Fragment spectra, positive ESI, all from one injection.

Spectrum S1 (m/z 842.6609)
60.0452 : 24
60.0816 : 32
69.0706 : 15
71.0736 : 11
74.0607 : 25
81.0704 : 11
83.0861 : 14
86.0969 : 185 C5H12N+
95.0859 : 14
97.1013 : 11
104.0710 : 11
104.1073 : 11
116.9682 : 493
117.9712 : 24
124.9999 : 96 C2H6O4P+
134.9782 : 18
152.9888 : 15
184.0732 : 999 C5H15NO4P+
185.0766 : 43
186.0770 : 11
195.0360 : 555
196.0393 : 57
280.2639 : 17
318.2364 : 15
350.2632 : 15
630.5417 : 12
646.5547 : 10
647.5569 : 59 C41H76O3P+
648.5524 : 128
649.5540 : 20
842.6625 : 80 C48H93NO8P+ precursor
-> Level 3: PC 40:2 | C48H92NO8P | [M+H]+. RT = 16.0 min

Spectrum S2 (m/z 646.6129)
55.0548 : 33
56.0503 : 46 C3H6N+
57.0706 : 49 C4H9+
60.0452 : 97 C2H6NO+
67.0549 : 91 C5H7+
69.0705 : 83 C5H9+
71.0863 : 39
74.0607 : 104 C3H8NO+
78.0112 : 59
79.0549 : 46 C6H7+
81.0704 : 107 C6H9+
82.0657 : 174 C5H8N+
83.0861 : 72 C6H11+
93.0703 : 63 C7H9+
95.0860 : 119 C7H11+
96.0812 : 38
97.1015 : 43 C7H13+
107.0861 : 35
108.0214 : 99
109.1016 : 62 C8H13+
121.1012 : 37
250.2532 : 77 C17H32N+
252.2680 : 91
262.2526 : 999
263.2573 : 74
264.2682 : 918
265.2718 : 71
280.2632 : 156
282.2791 : 128 C18H36NO+
316.2409 : 66
348.2671 : 62
366.2773 : 80
610.5913 : 101
628.5207 : 73
628.6172 : 402
629.6048 : 74
-> Cer 42:3;O2, C42H79NO3, [M+H]+; ceramide by its class-specific fragments. Only the total of carbons and double bonds is known. RT = 16.2 min

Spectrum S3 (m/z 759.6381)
55.0550 : 19
57.0707 : 25
60.0815 : 35
67.0550 : 49 C5H7+
69.0706 : 47 C5H9+
71.0862 : 25
79.0548 : 30
81.0706 : 47 C6H9+
82.0658 : 16
83.0861 : 41 C6H11+
86.0970 : 162 C5H12N+
93.0703 : 41 C7H9+
95.0860 : 49 C7H11+
97.1016 : 24
107.0860 : 17
109.1014 : 20
121.1014 : 28
124.9999 : 89 C2H6O4P+
135.1169 : 16
184.0732 : 999 C5H15NO4P+
185.0768 : 50
195.0362 : 14
250.2517 : 20
264.2683 : 161
339.2897 : 46 C21H39O3+
340.2924 : 16
367.3201 : 21
378.3726 : 65
420.3254 : 19
564.6442 : 194 C39H82N+
565.6474 : 148
600.6080 : 110 C41H78NO+
601.6113 : 21
618.6185 : 209 C41H80NO2+
619.6196 : 33
741.6241 : 22
-> Ion formula C43H88N2O6P+; adduct and structure open. RT = 16.3 min

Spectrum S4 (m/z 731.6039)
57.0707 : 23
59.0612 : 368 C2H7N2+
60.0450 : 27
60.0816 : 999 C3H10N+
69.0705 : 27
71.0861 : 26
73.0292 : 16
81.0705 : 20
83.0861 : 21
86.0970 : 81 C5H12N+
95.0859 : 24
97.1018 : 18
109.1016 : 16
116.9680 : 21
125.0002 : 39
184.0732 : 505 C5H15NO4P+
195.0364 : 20
334.2520 : 20
374.2454 : 115 C19H37NO4P+
375.2432 : 19
432.2852 : 77
433.2884 : 20
434.2867 : 24
536.6080 : 31
537.6154 : 21
557.6370 : 22
564.6412 : 27
588.9904 : 18
593.1636 : 21
698.3272 : 19
712.5648 : 19
713.5634 : 27
-> Level 3: SM 36:1;O2 | C41H83N2O6P | [M+H]+. RT = 16.4 min

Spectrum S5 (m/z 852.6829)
60.0815 : 38
71.0736 : 16
74.0603 : 11
86.0970 : 195 C5H12N+
92.0216 : 13
104.1074 : 19
124.9998 : 95 C2H6O4P+
146.0599 : 68 C9H8NO+
162.9554 : 24
178.0861 : 108 C10H12NO2+
179.0890 : 13
184.0732 : 999 C5H15NO4P+
185.0770 : 31
553.3395 : 60
554.3435 : 37
555.3416 : 13
852.6793 : 97 C50H95NO7P+ precursor
-> Lipid: PC O-42:4 (C50H94NO7P, [M+H]+). Sum composition; the individual chains are not resolved. RT = 16.0 min

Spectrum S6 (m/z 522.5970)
57.0707 : 117 C4H9+
58.0669 : 47
69.0707 : 8 C5H9+
71.0861 : 126 C5H11+
83.0860 : 10 C6H11+
85.1017 : 62 C6H13+
92.0217 : 48
95.0860 : 9
101.1039 : 6
206.8733 : 6
241.0160 : 6
265.2725 : 7
314.2285 : 7
503.3102 : 6
510.8420 : 7
522.5974 : 999 C36H76N+ precursor
-> Ion formula C36H76N+; adduct and structure open. Class: Organonitrogen compounds. RT = 16.5 min

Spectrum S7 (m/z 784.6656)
56.0503 : 15
67.0550 : 20
69.0704 : 10
79.0548 : 12
81.0704 : 24
82.0657 : 64 C5H8N+
83.0861 : 13
93.0702 : 13
95.0859 : 23
96.0814 : 14
97.1016 : 12
107.0857 : 11
121.1015 : 13
184.0734 : 38
236.2368 : 59
250.2516 : 12
252.2683 : 100
264.2682 : 999
265.2718 : 55
282.2787 : 93
340.3572 : 18
586.5906 : 54
604.6022 : 162
605.6057 : 24
766.6545 : 156
767.6583 : 32
-> hexosylceramide; HexCer 18:1;O2/22:0; C46H89NO8; [M+H]+. RT = 16.1 min

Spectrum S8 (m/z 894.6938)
71.0735 : 18
86.0969 : 171 C5H12N+
98.9845 : 13
104.1073 : 15
124.9998 : 111 C2H6O4P+
184.0732 : 999 C5H15NO4P+
185.0768 : 30
894.6936 : 120 C52H97NO8P+ precursor
-> Fragments are those of a phosphatidylcholine. Mass fits PC 44:4, C52H96NO8P, as [M+H]+. RT = 16.4 min

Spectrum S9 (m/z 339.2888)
55.0550 : 80 C4H7+
57.0343 : 95 C3H5O+
57.0707 : 66 C4H9+
67.0549 : 120 C5H7+
69.0706 : 254 C5H9+
71.0498 : 11 C4H7O+
71.0862 : 47 C5H11+
79.0548 : 57 C6H7+
81.0705 : 163 C6H9+
83.0497 : 6
83.0861 : 201 C6H11+
85.1017 : 25 C6H13+
92.0184 : 20
92.0246 : 19
93.0703 : 81 C7H9+
95.0859 : 201 C7H11+
97.0651 : 26 C6H9O+
97.1016 : 134 C7H13+
107.0859 : 57 C8H11+
109.1015 : 102 C8H13+
111.0804 : 34 C7H11O+
111.1171 : 40 C8H15+
121.1013 : 92 C9H13+
123.1170 : 28 C9H15+
125.0962 : 26 C8H13O+
135.1169 : 76 C10H15+
139.1118 : 11 C9H15O+
149.1326 : 37 C11H17+
153.1279 : 7
163.1482 : 11 C12H19+
167.1431 : 6
177.1643 : 7
247.2421 : 17 C18H31+ (C3H8O3 lost)
265.2530 : 23 C18H33O+ (C3H6O2 lost)
306.2426 : 7
339.2892 : 999 C21H39O3+ precursor
-> Ion formula C21H39O3+; adduct and structure open. Class: Glycerolipids. May be an in-source fragment. RT = 16.0 min

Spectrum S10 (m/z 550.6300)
57.0707 : 58 C4H9+
71.0862 : 53 C5H11+
85.1018 : 34 C6H13+
92.0216 : 15
256.3005 : 10 C17H38N+
284.3311 : 118 C19H42N+
285.3350 : 9
550.6284 : 999 C38H80N+ precursor
-> Ion formula C38H80N+; adduct and structure open. Class: Organonitrogen compounds. RT = 16.4 min

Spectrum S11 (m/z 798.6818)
56.0503 : 18
57.0707 : 10
67.0550 : 20
69.0706 : 14
71.0862 : 14
79.0548 : 14
81.0705 : 23
82.0658 : 70 C5H8N+
83.0861 : 16
92.0215 : 11
93.0703 : 15
95.0859 : 25
96.0811 : 15
109.1014 : 13
121.1011 : 11
135.1170 : 11
184.0731 : 30
250.2527 : 88
252.2682 : 94
264.2683 : 999
265.2719 : 76
282.2791 : 89 C18H36NO+
354.3745 : 19
564.6437 : 19
600.6073 : 48
602.6245 : 11
618.6182 : 163 C41H80NO2+
619.6202 : 26
780.6703 : 142
781.6748 : 27
-> Lipid: HexCer 18:1;O2/23:0 (C47H91NO8, [M+H]+). RT = 16.3 min

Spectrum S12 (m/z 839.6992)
60.0451 : 11
60.0816 : 36
86.0970 : 173 C5H12N+
92.0202 : 11
104.1073 : 20
116.9682 : 201
124.9999 : 99 C2H6O4P+
184.0732 : 999 C5H15NO4P+
185.0769 : 26
195.0360 : 246
348.2648 : 16
646.5530 : 98
839.6950 : 35 C49H96N2O6P+ precursor
-> [M+H]+ of SM 44:3;O2, C49H95N2O6P (rule-based lipid annotation). RT = 16.0 min

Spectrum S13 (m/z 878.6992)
71.0736 : 13
86.0970 : 195 C5H12N+
104.1073 : 24
124.9999 : 107 C2H6O4P+
184.0732 : 999 C5H15NO4P+
185.0767 : 22
878.6989 : 120 C52H97NO7P+ precursor
-> ether phosphatidylcholine; PC O-44:5; C52H96NO7P; [M+H]+. RT = 16.4 min

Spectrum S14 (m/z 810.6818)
67.0550 : 28
69.0706 : 14
79.0549 : 16
81.0704 : 25
82.0657 : 66 C5H8N+
83.0860 : 17
86.0970 : 19
93.0703 : 15
95.0859 : 30
96.0814 : 11
109.1014 : 12
116.9682 : 17
121.1013 : 11
146.9816 : 11
184.0732 : 49
195.0362 : 17
252.2683 : 88
264.2682 : 999
265.2717 : 65
282.2790 : 99
612.6074 : 51
626.5823 : 15
630.6182 : 142
631.6215 : 23
792.6698 : 114
793.6771 : 23
-> Lipid: HexCer 18:1;O2/24:1 (C48H91NO8, [M+H]+). RT = 16.1 min

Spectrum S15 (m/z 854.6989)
60.0816 : 34
71.0736 : 11
86.0970 : 173 C5H12N+
104.1074 : 19
124.9999 : 99 C2H6O4P+
184.0732 : 999 C5H15NO4P+
185.0768 : 33
564.6435 : 12
854.6984 : 101 C50H97NO7P+ precursor
-> ether phosphatidylcholine; PC O-42:3; C50H96NO7P; [M+H]+. RT = 16.3 min

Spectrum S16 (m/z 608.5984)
56.0503 : 57 C3H6N+
57.0707 : 49 C4H9+
60.0450 : 16
67.0549 : 72 C5H7+
69.0705 : 50 C5H9+
70.0660 : 28
71.0862 : 58 C5H11+
79.0549 : 69 C6H7+
81.0704 : 85 C6H9+
82.0657 : 280 C5H8N+
83.0861 : 53 C6H11+
89.0605 : 53
93.0703 : 63 C7H9+
95.0859 : 75 C7H11+
96.0811 : 57 C6H10N+
107.0859 : 47 C8H11+
109.1015 : 45 C8H13+
121.1016 : 38
135.1172 : 17
224.2367 : 82
236.2116 : 16
236.2369 : 956
237.2395 : 73
238.2530 : 89 C16H32N+
250.2526 : 999
251.2555 : 83
252.2675 : 83
254.2470 : 105
264.2682 : 908
265.2715 : 57
268.2630 : 106
282.2789 : 100
572.5766 : 110 C39H74NO+ (2 H2O lost)
573.5803 : 31
590.5867 : 669
591.5911 : 152
-> Lipid: Cer 39:1;O2 (C39H77NO3, [M+H]+). RT = 16.4 min

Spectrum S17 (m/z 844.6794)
60.0815 : 36
71.0737 : 13
86.0969 : 181 C5H12N+
87.1002 : 14
104.1075 : 13
116.9682 : 23
124.9998 : 101 C2H6O4P+
184.0731 : 999 C5H15NO4P+
185.0768 : 116
186.0778 : 49
195.0361 : 32
844.6772 : 48 C48H95NO8P+ precursor
-> Fragments are those of a phosphatidylcholine. Mass fits PC 40:1, C48H94NO8P, as [M+H]+. RT = 16.4 min

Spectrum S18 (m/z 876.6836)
71.0736 : 13
86.0969 : 190 C5H12N+
104.1073 : 18
116.9680 : 12
124.9998 : 108 C2H6O4P+
184.0731 : 999 C5H15NO4P+
185.0768 : 17
195.0362 : 13
876.6833 : 111 C52H95NO7P+ precursor
-> Level 3: PC O-44:6 | C52H94NO7P | [M+H]+. RT = 16.1 min

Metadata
Species: Homo sapiens
Instrument: Q-Exactive MS
Study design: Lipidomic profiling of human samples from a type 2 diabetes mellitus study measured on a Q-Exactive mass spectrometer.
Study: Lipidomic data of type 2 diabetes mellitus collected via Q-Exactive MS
